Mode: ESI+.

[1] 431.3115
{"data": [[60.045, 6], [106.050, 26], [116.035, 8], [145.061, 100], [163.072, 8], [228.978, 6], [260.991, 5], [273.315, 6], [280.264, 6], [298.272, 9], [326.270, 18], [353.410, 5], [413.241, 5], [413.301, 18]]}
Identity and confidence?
Likely formula C22H42N2O6 ([M+H]+, ion C22H43N2O6+). Likely class: Carboxylic acids and derivatives. RT = 375 s.
Candidates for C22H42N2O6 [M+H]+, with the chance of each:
- 0.30 N-3-hydroxy-13-methyl-hexadecanoyl glycyl-serine, CC(C)CCCCCCCCCCCC(O)CC(=O)NCC(=O)NC(CO)C(=O)O
- 0.09 CCCCCCCCCCCCCCC(O)CC(=O)NCC(=O)NC(CO)C(=O)O (in silico)
- 0.03 CCCC(C)CCCCCCCCCC(O)CC(=O)NCC(=O)NC(CO)C(=O)O
- 0.58 not listed
Fragment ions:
- m/z 413.301 C22H41N2O5+ (H2O lost)
- m/z 326.270 C19H36NO3+ (C3H7NO3 lost)
- m/z 280.264 C18H34NO+ (C4H9NO5 lost)
- m/z 163.072 C5H11N2O4+
- m/z 145.061 C5H9N2O3+
- m/z 116.035 C4H6NO3+
- m/z 106.050 C3H8NO3+
- m/z 60.045 C2H6NO+

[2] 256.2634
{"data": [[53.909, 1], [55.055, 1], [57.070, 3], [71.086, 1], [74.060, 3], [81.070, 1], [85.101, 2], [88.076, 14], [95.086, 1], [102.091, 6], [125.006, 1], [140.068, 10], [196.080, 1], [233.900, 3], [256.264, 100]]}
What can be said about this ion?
[M+H]+ of C16H33NO: Palmitamide, CCCCCCCCCCCCCCCC(N)=O, or an isomer much like it. Likely class: Fatty Acyls. RT = 448 s.
Candidates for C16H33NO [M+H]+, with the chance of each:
- 0.90 Palmitamide, CCCCCCCCCCCCCCCC(N)=O
- 0.10 not listed
Fragment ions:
- m/z 256.264 precursor
- m/z 102.091 C5H12NO+ (C11H22 lost)
- m/z 95.086 C7H11+ (C9H23NO lost)
- m/z 88.076 C4H10NO+ (C12H24 lost)
- m/z 85.101 C6H13+ (C10H21NO lost)
- m/z 81.070 C6H9+ (C10H25NO lost)
- m/z 74.060 C3H8NO+ (C13H26 lost)
- m/z 71.086 C5H11+ (C11H23NO lost)
- m/z 57.070 C4H9+ (C12H25NO lost)
- m/z 55.055 C4H7+

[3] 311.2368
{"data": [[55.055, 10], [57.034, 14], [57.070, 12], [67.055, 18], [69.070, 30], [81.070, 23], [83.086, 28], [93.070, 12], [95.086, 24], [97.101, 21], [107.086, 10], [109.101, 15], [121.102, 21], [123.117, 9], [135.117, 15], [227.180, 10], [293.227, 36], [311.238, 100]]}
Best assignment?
Tentative composition C22H31O+. RT = 429 s.
Fragment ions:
- m/z 311.238 precursor
- m/z 293.227 C22H29+ (H2O lost)
- m/z 227.180 C17H23+ (C5H8O lost)
- m/z 135.117 C10H15+ (C12H16O lost)
- m/z 123.117 C9H15+ (C13H16O lost)
- m/z 121.102 C9H13+ (C13H18O lost)
- m/z 109.101 C8H13+
- m/z 107.086 C8H11+
- m/z 97.101 C7H13+
- m/z 95.086 C7H11+
- m/z 93.070 C7H9+
- m/z 83.086 C6H11+
- m/z 81.070 C6H9+
- m/z 69.070 C5H9+
- m/z 67.055 C5H7+
- m/z 57.070 C4H9+
- m/z 57.034 C3H5O+
- m/z 55.055 C4H7+

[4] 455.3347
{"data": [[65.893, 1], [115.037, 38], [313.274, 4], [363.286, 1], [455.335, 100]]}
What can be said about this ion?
Likely formula C24H48O6 ([M+Na]+, ion C24H48NaO6+). RT = 415 s.
Fragment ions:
- m/z 455.335 precursor
- m/z 313.274 C19H37O3+ (C5H11NaO3 lost)
- m/z 115.037 C3H8NaO3+

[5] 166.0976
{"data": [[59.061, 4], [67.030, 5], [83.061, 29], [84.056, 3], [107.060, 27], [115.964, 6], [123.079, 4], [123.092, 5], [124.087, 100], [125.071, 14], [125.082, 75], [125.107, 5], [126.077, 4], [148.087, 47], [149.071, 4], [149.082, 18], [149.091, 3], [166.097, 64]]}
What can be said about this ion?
Likely formula C8H11N3O ([M+H]+, ion C8H12N3O+). RT = 707 s.
Fragment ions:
- m/z 166.097 precursor
- m/z 149.071 C8H9N2O+ (NH3 lost)
- m/z 148.087 C8H10N3+ (H2O lost)
- m/z 125.071 C6H9N2O+ (C2H3N lost)
- m/z 124.087 C6H10N3+ (C2H2O lost)
- m/z 123.092 C7H11N2+ (HNCO lost)
- m/z 107.060 C6H7N2+ (C2H5NO lost)
- m/z 83.061 C4H7N2+ (C4H5NO lost)
- m/z 67.030 C3H3N2+ (C5H9NO lost)

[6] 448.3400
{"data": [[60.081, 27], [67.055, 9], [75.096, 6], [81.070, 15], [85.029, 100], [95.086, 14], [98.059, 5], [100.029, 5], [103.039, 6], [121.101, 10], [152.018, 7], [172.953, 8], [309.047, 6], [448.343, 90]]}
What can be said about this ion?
Composition C27H46NO4+; not identified further. Likely class: Fatty Acyls. RT = 377 s.
Fragment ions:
- m/z 448.343 precursor
- m/z 121.101 C9H13+
- m/z 103.039 C4H7O3+
- m/z 95.086 C7H11+
- m/z 85.029 C4H5O2+
- m/z 81.070 C6H9+
- m/z 67.055 C5H7+
- m/z 60.081 C3H10N+

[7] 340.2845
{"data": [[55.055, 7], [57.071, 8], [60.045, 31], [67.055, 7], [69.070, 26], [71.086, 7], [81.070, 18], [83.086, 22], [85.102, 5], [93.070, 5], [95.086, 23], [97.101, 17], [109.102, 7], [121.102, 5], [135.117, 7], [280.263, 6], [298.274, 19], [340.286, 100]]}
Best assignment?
Composition C20H38NO3+; not identified further. RT = 426 s.
Fragment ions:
- m/z 340.286 precursor
- m/z 298.274 C18H36NO2+ (C2H2O lost)
- m/z 280.263 C18H34NO+ (C2H4O2 lost)
- m/z 135.117 C10H15+
- m/z 121.102 C9H13+
- m/z 109.102 C8H13+
- m/z 97.101 C7H13+
- m/z 95.086 C7H11+
- m/z 93.070 C7H9+
- m/z 85.102 C6H13+
- m/z 83.086 C6H11+
- m/z 81.070 C6H9+
- m/z 71.086 C5H11+
- m/z 69.070 C5H9+
- m/z 67.055 C5H7+
- m/z 60.045 C2H6NO+
- m/z 57.071 C4H9+
- m/z 55.055 C4H7+

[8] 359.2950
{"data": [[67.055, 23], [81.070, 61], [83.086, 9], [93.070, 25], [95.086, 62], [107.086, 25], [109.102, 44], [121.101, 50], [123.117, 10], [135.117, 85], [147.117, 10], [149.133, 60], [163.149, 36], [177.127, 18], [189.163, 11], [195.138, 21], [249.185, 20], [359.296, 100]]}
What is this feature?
Neutral formula C24H40O3 ([M+H-H2O]+); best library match Lithocholic acid, SMILES CC(CCC(=O)O)C1CCC2C3CCC4CC(O)CCC4(C)C3CCC12C. Class: Lipids and lipid-like molecules > Steroids and steroid derivatives. RT = 396 s.
Fragment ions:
- m/z 359.296 precursor
- m/z 249.185 C16H25O2+ (C8H14 lost)
- m/z 195.138 C12H19O2+ (C12H20 lost)
- m/z 177.127 C12H17O+ (C12H22O lost)
- m/z 163.149 C12H19+ (C12H20O2 lost)
- m/z 149.133 C11H17+
- m/z 147.117 C11H15+
- m/z 135.117 C10H15+
- m/z 123.117 C9H15+
- m/z 121.101 C9H13+
- m/z 109.102 C8H13+
- m/z 107.086 C8H11+
- m/z 95.086 C7H11+
- m/z 93.070 C7H9+
- m/z 83.086 C6H11+
- m/z 81.070 C6H9+
- m/z 67.055 C5H7+

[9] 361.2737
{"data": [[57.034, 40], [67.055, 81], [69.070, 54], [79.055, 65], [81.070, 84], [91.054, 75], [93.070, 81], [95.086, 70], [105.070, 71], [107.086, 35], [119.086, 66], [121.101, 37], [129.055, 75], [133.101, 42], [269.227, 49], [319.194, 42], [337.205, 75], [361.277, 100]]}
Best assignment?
C23H36O3, [M+H]+: *OCC1CO1 with * = one 20:4 acyl chain or an isomer (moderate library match). RT = 433 s.
Fragment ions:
- m/z 361.277 precursor
- m/z 269.227 C20H29+ (C3H8O3 lost)
- m/z 133.101 C10H13+
- m/z 129.055 C6H9O3+
- m/z 121.101 C9H13+
- m/z 119.086 C9H11+
- m/z 107.086 C8H11+
- m/z 105.070 C8H9+
- m/z 95.086 C7H11+
- m/z 93.070 C7H9+
- m/z 91.054 C7H7+
- m/z 81.070 C6H9+
- m/z 79.055 C6H7+

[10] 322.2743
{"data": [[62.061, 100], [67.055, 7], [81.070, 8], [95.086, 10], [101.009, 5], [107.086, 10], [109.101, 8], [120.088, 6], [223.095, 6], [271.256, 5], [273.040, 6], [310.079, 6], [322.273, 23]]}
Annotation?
Level 3: NAE 18:3 | C20H35NO2 | [M+H]+. RT = 388 s.
Fragment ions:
- m/z 322.273 precursor
- m/z 109.101 C8H13+
- m/z 107.086 C8H11+
- m/z 95.086 C7H11+
- m/z 81.070 C6H9+
- m/z 67.055 C5H7+
- m/z 62.061 C2H8NO+

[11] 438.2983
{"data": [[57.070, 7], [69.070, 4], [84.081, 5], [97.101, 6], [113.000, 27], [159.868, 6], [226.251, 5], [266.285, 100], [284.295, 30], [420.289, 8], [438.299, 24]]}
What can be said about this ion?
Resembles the [M+H]+ spectrum of LPE O-18:2 (m/z 464.3136); the precursor differs by -C2H2. Likely C21H44NO6P, observed as [M+H]+. Treat the relationship as a lead only. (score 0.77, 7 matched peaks). RT = 403 s.
Fragment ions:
- m/z 438.299 precursor
- m/z 284.295 C18H38NO+ (C3H7O5P lost)
- m/z 266.285 C18H36N+ (C3H9O6P lost)
- m/z 97.101 C7H13+
- m/z 84.081 C5H10N+
- m/z 69.070 C5H9+
- m/z 57.070 C4H9+

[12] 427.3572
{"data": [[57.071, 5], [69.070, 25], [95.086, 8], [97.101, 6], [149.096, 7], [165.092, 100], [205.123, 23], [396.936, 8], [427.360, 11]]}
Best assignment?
Composition C29H47O2+; not identified further. Likely class: Prenol lipids. RT = 476 s.
Fragment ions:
- m/z 427.360 precursor
- m/z 205.123 C13H17O2+
- m/z 165.092 C10H13O2+
- m/z 149.096 C10H13O+
- m/z 97.101 C7H13+
- m/z 95.086 C7H11+
- m/z 69.070 C5H9+
- m/z 57.071 C4H9+

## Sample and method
Organism: Mus musculus
Mass spectrometer: Q Exactive
Material: colon
Extract: methanol-water (1:1)
Method: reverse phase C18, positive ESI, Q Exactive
Project: ABX 3D Mouse Plates 1-16
